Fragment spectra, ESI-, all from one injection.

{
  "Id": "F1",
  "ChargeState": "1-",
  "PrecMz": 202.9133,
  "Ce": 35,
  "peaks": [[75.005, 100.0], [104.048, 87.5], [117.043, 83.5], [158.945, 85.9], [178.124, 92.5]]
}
No confident match or formula. Observed at 288 s.

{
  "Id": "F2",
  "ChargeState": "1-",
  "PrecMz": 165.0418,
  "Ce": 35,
  "peaks": [[44.998, 15.9, "CHO2-"], [65.998, 32.4, "C3NO-"], [78.959, 10.3], [80.025, 7.7, "C3H2N3-"], [96.960, 26.9], [96.969, 6.7], [108.020, 100.0, "C4H2N3O-"], [126.030, 63.8, "C4H4N3O2-"], [136.932, 9.1], [165.041, 79.1, "precursor"]]
}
C6H6N4O2, [M-H]-: 1-Methylxanthine or an isomer (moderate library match). Cn1c(=O)[nH]c2nc[nH]c2c1=O. Observed at 261 s.

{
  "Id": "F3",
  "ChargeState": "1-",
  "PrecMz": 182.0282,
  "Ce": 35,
  "peaks": [[41.998, 30.2, "CNO-"], [44.998, 6.1, "CHO2-"], [58.029, 54.5, "C2H4NO-"], [78.035, 9.3, "C5H4N-"], [107.037, 5.5], [134.024, 10.0, "C7H4NO2-"], [138.001, 22.7, "C6H4NOS-"], [139.009, 59.9, "C6H5NOS-•"], [140.017, 54.5, "C6H6NOS-"], [182.027, 100.0, "precursor"]]
}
Ion formula C8H8NO2S-; adduct and structure open. Estimated probability 1.00. Observed at 295 s.

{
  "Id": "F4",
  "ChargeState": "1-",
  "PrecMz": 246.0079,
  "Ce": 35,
  "peaks": [[79.957, 4.4], [123.032, 13.3, "C6H5NO2-•"], [124.040, 55.8, "C6H6NO2-"], [166.050, 100.0, "C8H8NO3-"], [246.007, 4.8, "precursor"]]
}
C8H8NO6S-; most likely C8H9NO6S as [M-H]-. No structure assigned. Estimated probability 0.99. Observed at 291 s.

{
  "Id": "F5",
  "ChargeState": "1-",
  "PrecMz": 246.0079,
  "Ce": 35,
  "peaks": [[79.957, 5.8], [123.032, 12.3, "C6H5NO2-•"], [124.040, 59.3, "C6H6NO2-"], [166.050, 100.0, "C8H8NO3-"], [246.007, 3.8, "precursor"]]
}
C8H8NO6S-; most likely C8H9NO6S as [M-H]-. No structure assigned. Estimated probability 0.99. Observed at 294 s.

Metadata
Source: Homo sapiens
Mass spectrometer: Thermo Orbitrap Fusion Lumos Tribrid
Sample: method: reversed-phase negative; treatment: CD19 CAR T cell therapy; material: bone marrow serum; time: day 28 after CAR T infusion; clinical group: leukemia, short-term responder to CD19 CAR T therapy; sample source: Bone marrow serum
Dataset: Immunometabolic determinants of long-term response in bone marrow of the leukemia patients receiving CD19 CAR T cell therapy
